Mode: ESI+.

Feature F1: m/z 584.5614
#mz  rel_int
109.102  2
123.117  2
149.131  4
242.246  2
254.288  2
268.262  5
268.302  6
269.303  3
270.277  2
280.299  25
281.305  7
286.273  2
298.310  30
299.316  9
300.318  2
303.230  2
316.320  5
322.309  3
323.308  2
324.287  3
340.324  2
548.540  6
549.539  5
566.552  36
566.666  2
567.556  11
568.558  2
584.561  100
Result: Ion C36H74NO4+, likely [M+H]+ of C36H73NO4; structure open. Likely class: Sphingolipids. (p = 0.96). Elutes at 10.0 min.
Peak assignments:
584.561 C36H74NO4+ precursor
566.552 C36H72NO3+ loss of H2O
548.540 C36H70NO2+ loss of 2 H2O
316.320 C19H42NO2+
298.310 C19H40NO+
286.273 C17H36NO2+
280.299 C19H38N+
268.262 C17H34NO+
149.131 C11H17+
123.117 C9H15+

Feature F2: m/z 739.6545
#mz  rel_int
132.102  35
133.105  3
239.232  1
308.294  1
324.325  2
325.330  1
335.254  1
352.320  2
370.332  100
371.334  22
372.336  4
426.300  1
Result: The ion is C44H87N2O6+. Likely class: Carboxylic acids and derivatives. (p = 0.90). Elutes at 9.9 min.
Peak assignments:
370.332 C22H44NO3+
132.102 C6H14NO2+

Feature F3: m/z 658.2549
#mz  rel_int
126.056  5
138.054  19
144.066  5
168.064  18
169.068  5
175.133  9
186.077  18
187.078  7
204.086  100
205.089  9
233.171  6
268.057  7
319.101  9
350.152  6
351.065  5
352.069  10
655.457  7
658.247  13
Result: The ion is C26H44NO18+. Likely class: Organooxygen compounds. (p = 0.99). Elutes at 10.1 min.
Peak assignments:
658.247 C26H44NO18+ precursor
350.152 C25H20NO+
319.101 C13H19O9+
204.086 C8H14NO5+
186.077 C8H12NO4+
175.133 C9H19O3+
138.054 C7H8NO2+

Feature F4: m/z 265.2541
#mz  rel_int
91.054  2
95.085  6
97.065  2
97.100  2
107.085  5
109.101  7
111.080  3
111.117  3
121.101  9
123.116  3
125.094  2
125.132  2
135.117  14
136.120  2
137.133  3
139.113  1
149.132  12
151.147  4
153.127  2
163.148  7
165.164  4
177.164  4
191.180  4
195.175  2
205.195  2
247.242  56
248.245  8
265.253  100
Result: The ion is C18H33O+. Likely class: Fatty Acyls. (p = 1.00). Elutes at 9.6 min.
Peak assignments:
265.253 C18H33O+ precursor
247.242 C18H31+ loss of H2O
191.180 C14H23+ loss of C4H10O
177.164 C13H21+ loss of C5H12O
165.164 C12H21+ loss of C6H12O
163.148 C12H19+ loss of C6H14O
151.147 C11H19+ loss of C7H14O
149.132 C11H17+ loss of C7H16O
137.133 C10H17+ loss of C8H16O
135.117 C10H15+ loss of C8H18O
123.116 C9H15+ loss of C9H18O
121.101 C9H13+ loss of C9H20O
111.117 C8H15+ loss of C10H18O
111.080 C7H11O+ loss of C11H22
109.101 C8H13+ loss of C10H20O
107.085 C8H11+ loss of C10H22O
95.085 C7H11+ loss of C11H22O

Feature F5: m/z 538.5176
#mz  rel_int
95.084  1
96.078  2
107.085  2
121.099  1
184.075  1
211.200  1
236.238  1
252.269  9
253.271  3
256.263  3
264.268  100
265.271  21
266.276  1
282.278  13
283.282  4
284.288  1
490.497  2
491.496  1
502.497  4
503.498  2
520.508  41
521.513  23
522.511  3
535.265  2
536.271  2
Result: Fragments are those of a ceramide. Mass fits Cer 18:1;O2/16:0, C34H67NO3, as [M+H]+. Elutes at 9.9 min.
Peak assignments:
520.508 C34H66NO2+ loss of H2O
282.278 C18H36NO+
264.268 C18H34N+
252.269 C17H34N+

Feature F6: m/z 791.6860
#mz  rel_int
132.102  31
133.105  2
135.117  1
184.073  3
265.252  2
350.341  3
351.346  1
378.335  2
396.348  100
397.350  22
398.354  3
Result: The ion is C48H91N2O6+. Likely class: Carboxylic acids and derivatives. (p = 0.98). Elutes at 10.1 min.
Peak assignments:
132.102 C6H14NO2+

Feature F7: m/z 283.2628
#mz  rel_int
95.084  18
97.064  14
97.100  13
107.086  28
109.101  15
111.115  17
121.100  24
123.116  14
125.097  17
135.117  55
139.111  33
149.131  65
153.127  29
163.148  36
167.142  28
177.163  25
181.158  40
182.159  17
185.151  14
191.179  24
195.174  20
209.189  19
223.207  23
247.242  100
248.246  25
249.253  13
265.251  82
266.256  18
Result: The ion is C18H35O2+. (p = 1.00). Elutes at 10.1 min.
Peak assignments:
265.251 C18H33O+ loss of H2O
247.242 C18H31+ loss of 2 H2O
209.189 C14H25O+ loss of C4H10O
195.174 C13H23O+ loss of C5H12O
181.158 C12H21O+ loss of C6H14O
153.127 C10H17O+ loss of C8H18O
149.131 C11H17+ loss of C7H18O2
139.111 C9H15O+ loss of C9H20O
135.117 C10H15+ loss of C8H20O2
123.116 C9H15+ loss of C9H20O2
121.100 C9H13+ loss of C9H22O2
109.101 C8H13+ loss of C10H22O2
107.086 C8H11+ loss of C10H24O2
97.100 C7H13+ loss of C11H22O2
97.064 C6H9O+ loss of C12H26O
95.084 C7H11+ loss of C11H24O2

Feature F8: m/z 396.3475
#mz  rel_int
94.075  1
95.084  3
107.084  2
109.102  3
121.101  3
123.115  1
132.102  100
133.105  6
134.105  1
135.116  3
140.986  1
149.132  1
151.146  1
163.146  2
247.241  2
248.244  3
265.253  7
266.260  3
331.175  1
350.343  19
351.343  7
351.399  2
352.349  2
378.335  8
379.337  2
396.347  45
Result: The ion is C24H46NO3+. Likely class: Carboxylic acids and derivatives. (p = 1.00). Elutes at 10.0 min.
Peak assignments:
396.347 C24H46NO3+ precursor
378.335 C24H44NO2+ loss of H2O
350.343 C23H44NO+ loss of CH2O2
265.253 C18H33O+ loss of C6H13NO2
132.102 C6H14NO2+

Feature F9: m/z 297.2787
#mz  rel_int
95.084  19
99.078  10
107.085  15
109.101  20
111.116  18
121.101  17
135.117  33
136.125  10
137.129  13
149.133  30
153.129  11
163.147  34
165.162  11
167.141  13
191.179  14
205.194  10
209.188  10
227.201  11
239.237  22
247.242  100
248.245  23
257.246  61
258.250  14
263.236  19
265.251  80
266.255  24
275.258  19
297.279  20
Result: The ion is C19H37O2+. Likely class: Fatty Acyls. (p = 1.00). Elutes at 10.0 min.
Peak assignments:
297.279 C19H37O2+ precursor
265.251 C18H33O+ loss of CH4O
263.236 C18H31O+ loss of CH6O
257.246 C16H33O2+ loss of C3H4
247.242 C18H31+ loss of CH6O2
239.237 C16H31O+ loss of C3H6O
227.201 C14H27O2+ loss of C5H10
149.133 C11H17+ loss of C8H20O2
135.117 C10H15+ loss of C9H22O2
121.101 C9H13+ loss of C10H24O2
111.116 C8H15+ loss of C11H22O2
109.101 C8H13+ loss of C11H24O2
107.085 C8H11+ loss of C11H26O2
95.084 C7H11+

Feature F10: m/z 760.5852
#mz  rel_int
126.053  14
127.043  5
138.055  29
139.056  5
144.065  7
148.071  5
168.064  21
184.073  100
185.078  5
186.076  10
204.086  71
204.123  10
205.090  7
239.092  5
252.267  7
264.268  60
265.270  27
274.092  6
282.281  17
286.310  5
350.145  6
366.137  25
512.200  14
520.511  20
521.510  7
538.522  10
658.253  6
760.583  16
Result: [M+H]+ of PC 34:1, C42H82NO8P (rule-based lipid annotation). Elutes at 10.4 min.
Peak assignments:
760.583 C42H83NO8P+ precursor
286.310 C18H40NO+
264.268 C18H34N+
252.267 C17H34N+
204.123 C9H18NO4+
204.086 C8H14NO5+
184.073 C5H15NO4P+
144.065 C6H10NO3+
138.055 C7H8NO2+

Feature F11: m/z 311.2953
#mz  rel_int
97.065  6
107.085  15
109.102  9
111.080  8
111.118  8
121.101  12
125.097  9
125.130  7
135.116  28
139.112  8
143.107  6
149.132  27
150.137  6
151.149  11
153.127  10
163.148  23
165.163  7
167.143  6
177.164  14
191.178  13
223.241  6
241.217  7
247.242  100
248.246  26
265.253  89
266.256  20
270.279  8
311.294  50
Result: Ion C20H39O2+, likely [M+H]+ of C20H38O2; structure open. Likely class: Fatty Acyls. (p = 0.95). Elutes at 10.0 min.
Peak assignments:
311.294 C20H39O2+ precursor
265.253 C18H33O+ loss of C2H6O
247.242 C18H31+ loss of C2H8O2
241.217 C15H29O2+ loss of C5H10
223.241 C16H31+ loss of C4H8O2
167.143 C11H19O+ loss of C9H20O
165.163 C12H21+ loss of C8H18O2
163.148 C12H19+ loss of C8H20O2
153.127 C10H17O+ loss of C10H22O
151.149 C11H19+ loss of C9H20O2
149.132 C11H17+ loss of C9H22O2
139.112 C9H15O+ loss of C11H24O
135.116 C10H15+ loss of C10H24O2
125.097 C8H13O+ loss of C12H26O
121.101 C9H13+ loss of C11H26O2
111.080 C7H11O+
107.085 C8H11+
97.065 C6H9O+

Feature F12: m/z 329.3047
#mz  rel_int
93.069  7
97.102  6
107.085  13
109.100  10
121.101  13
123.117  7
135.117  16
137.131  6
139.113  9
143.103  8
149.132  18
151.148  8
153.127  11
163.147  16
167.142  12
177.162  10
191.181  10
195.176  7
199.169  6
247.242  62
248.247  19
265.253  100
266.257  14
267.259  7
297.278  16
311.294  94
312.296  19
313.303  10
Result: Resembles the [M+H]+ spectrum of Methyl 12-hydroxyoctadecanoate (CCCCCCC(O)CCCCCCCCCCC(=O)OC, m/z 315.2894); the precursor differs by +CH2. Likely C20H40O3, observed as [M+H]+. Treat the relationship as a lead only. Elutes at 10.0 min.
Peak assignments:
311.294 C20H39O2+ loss of H2O
297.278 C19H37O2+ loss of CH4O
265.253 C18H33O+ loss of C2H8O2
247.242 C18H31+ loss of C2H10O3
199.169 C12H23O2+ loss of C8H18O
177.162 C13H21+ loss of C7H20O3
167.142 C11H19O+ loss of C9H22O2
163.147 C12H19+ loss of C8H22O3
153.127 C10H17O+ loss of C10H24O2
151.148 C11H19+ loss of C9H22O3
149.132 C11H17+ loss of C9H24O3
135.117 C10H15+ loss of C10H26O3
123.117 C9H15+
121.101 C9H13+
107.085 C8H11+
97.102 C7H13+

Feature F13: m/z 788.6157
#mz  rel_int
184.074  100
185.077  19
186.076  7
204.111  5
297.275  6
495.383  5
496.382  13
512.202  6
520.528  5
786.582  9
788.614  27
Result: PC 36:1, C44H86NO8P, [M+H]+; phosphatidylcholine by its class-specific fragments. Elutes at 10.4 min.
Peak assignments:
788.614 C44H87NO8P+ precursor
184.074 C5H15NO4P+

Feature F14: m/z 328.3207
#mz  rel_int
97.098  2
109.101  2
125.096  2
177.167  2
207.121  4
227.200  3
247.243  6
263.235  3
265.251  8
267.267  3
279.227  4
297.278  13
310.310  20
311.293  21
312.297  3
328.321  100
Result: Ion C20H42NO2+, likely [M+H]+ of C20H41NO2; structure open. Likely class: Organonitrogen compounds. (p = 0.82). Elutes at 9.6 min.
Peak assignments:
328.321 C20H42NO2+ precursor
311.293 C20H39O2+ loss of NH3
310.310 C20H40NO+ loss of H2O
297.278 C19H37O2+ loss of CH5N
267.267 C18H35O+ loss of C2H7NO
265.251 C18H33O+ loss of C2H9NO
247.243 C18H31+ loss of C2H11NO2
227.200 C14H27O2+ loss of C6H15N
125.096 C8H13O+
109.101 C8H13+
Ranked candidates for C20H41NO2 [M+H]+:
NAE 18:0, CCCCCCCCCCCCCCCCCC(=O)NCCO, p=30%
other, p=70%

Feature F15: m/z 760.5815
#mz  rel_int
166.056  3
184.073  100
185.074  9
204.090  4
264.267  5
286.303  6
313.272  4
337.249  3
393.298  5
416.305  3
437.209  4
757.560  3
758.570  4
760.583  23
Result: PC 34:1, C42H82NO8P, [M+H]+; phosphatidylcholine by its class-specific fragments. Elutes at 9.9 min.
Peak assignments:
760.583 C42H83NO8P+ precursor
393.298 C24H41O4+
264.267 C18H34N+
184.073 C5H15NO4P+

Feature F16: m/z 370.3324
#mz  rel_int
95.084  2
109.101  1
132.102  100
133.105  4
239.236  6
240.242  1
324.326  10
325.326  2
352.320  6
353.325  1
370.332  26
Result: Formula C22H43NO3, ion [M+H]+. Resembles Leu-C16:0 (CCCCCCCCCCCCCCCC(=O)NC(CC(C)C)C(=O)O) but not peak for peak; possibly an isomer. Chain, branch and double-bond positions are not determined. Elutes at 9.9 min.
Peak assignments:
370.332 C22H44NO3+ precursor
352.320 C22H42NO2+ loss of H2O
324.326 C21H42NO+ loss of CH2O2
132.102 C6H14NO2+

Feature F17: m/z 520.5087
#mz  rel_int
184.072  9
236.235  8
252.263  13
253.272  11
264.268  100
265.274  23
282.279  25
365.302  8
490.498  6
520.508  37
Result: The ion is C34H66NO2+. Likely class: Sphingolipids. (p = 1.00). Elutes at 10.0 min.
Peak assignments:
520.508 C34H66NO2+ precursor
490.498 C33H64NO+ loss of CH2O
282.279 C18H36NO+
264.268 C18H34N+

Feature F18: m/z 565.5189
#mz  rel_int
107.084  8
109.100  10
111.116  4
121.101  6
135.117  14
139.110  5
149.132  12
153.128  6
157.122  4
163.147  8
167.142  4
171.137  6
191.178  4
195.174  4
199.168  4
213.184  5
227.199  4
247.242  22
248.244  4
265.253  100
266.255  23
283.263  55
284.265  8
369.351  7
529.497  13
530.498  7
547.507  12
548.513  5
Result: The ion is C36H69O4+. Likely class: Fatty Acyls. (p = 1.00). Elutes at 10.2 min.
Peak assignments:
547.507 C36H67O3+ loss of H2O
529.497 C36H65O2+ loss of 2 H2O
283.263 C18H35O2+
265.253 C18H33O+
247.242 C18H31+
227.199 C14H27O2+
213.184 C13H25O2+
199.168 C12H23O2+
171.137 C10H19O2+
163.147 C12H19+
157.122 C9H17O2+
153.128 C10H17O+
149.132 C11H17+
135.117 C10H15+
121.101 C9H13+
111.116 C8H15+
109.100 C8H13+

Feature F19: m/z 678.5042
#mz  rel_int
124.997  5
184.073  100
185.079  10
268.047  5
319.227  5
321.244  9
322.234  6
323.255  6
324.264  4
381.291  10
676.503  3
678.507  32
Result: phosphatidylcholine; PC 28:0; C36H72NO8P; [M+H]+. Sum composition; the individual chains are not resolved. Elutes at 10.2 min.
Peak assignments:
319.227 C20H31O3+
184.073 C5H15NO4P+

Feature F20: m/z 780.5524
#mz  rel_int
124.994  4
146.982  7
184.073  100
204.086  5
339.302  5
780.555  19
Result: Ion C44H79NO8P+, likely [M+H]+ of C44H78NO8P; structure open. Likely class: Glycerophospholipids. (p = 0.93). Elutes at 10.5 min.
Peak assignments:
780.555 C44H79NO8P+ precursor
339.302 C25H39+
204.086 C8H14NO5+
184.073 C5H15NO4P+

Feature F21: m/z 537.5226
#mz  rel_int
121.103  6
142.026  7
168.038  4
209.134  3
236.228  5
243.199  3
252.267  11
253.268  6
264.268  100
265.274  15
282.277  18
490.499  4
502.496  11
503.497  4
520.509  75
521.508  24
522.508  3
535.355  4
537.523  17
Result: No confident match or formula. Elutes at 9.9 min.

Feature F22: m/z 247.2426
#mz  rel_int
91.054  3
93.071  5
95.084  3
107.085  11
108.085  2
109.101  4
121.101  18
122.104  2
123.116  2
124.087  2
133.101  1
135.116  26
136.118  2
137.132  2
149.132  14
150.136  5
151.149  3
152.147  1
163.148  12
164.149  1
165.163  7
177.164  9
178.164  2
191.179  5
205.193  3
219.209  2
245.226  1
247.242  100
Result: The ion is C18H31+. (p = 1.00). Elutes at 9.6 min.
Peak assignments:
247.242 C18H31+ precursor
219.209 C16H27+ loss of C2H4
191.179 C14H23+ loss of C4H8
177.164 C13H21+ loss of C5H10
165.163 C12H21+ loss of C6H10
163.148 C12H19+ loss of C6H12
149.132 C11H17+ loss of C7H14
137.132 C10H17+ loss of C8H14
135.116 C10H15+ loss of C8H16
133.101 C10H13+ loss of C8H18
123.116 C9H15+ loss of C9H16
121.101 C9H13+ loss of C9H18
109.101 C8H13+ loss of C10H18
107.085 C8H11+ loss of C10H20
95.084 C7H11+ loss of C11H20
93.071 C7H9+ loss of C11H22
91.054 C7H7+ loss of C11H24

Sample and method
Organism: Homo sapiens
Mass spectrometer: maXis
Study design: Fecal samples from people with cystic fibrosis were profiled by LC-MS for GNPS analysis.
Clinical group: cystic fibrosis
Material: feces
Data set: CF Fecal study
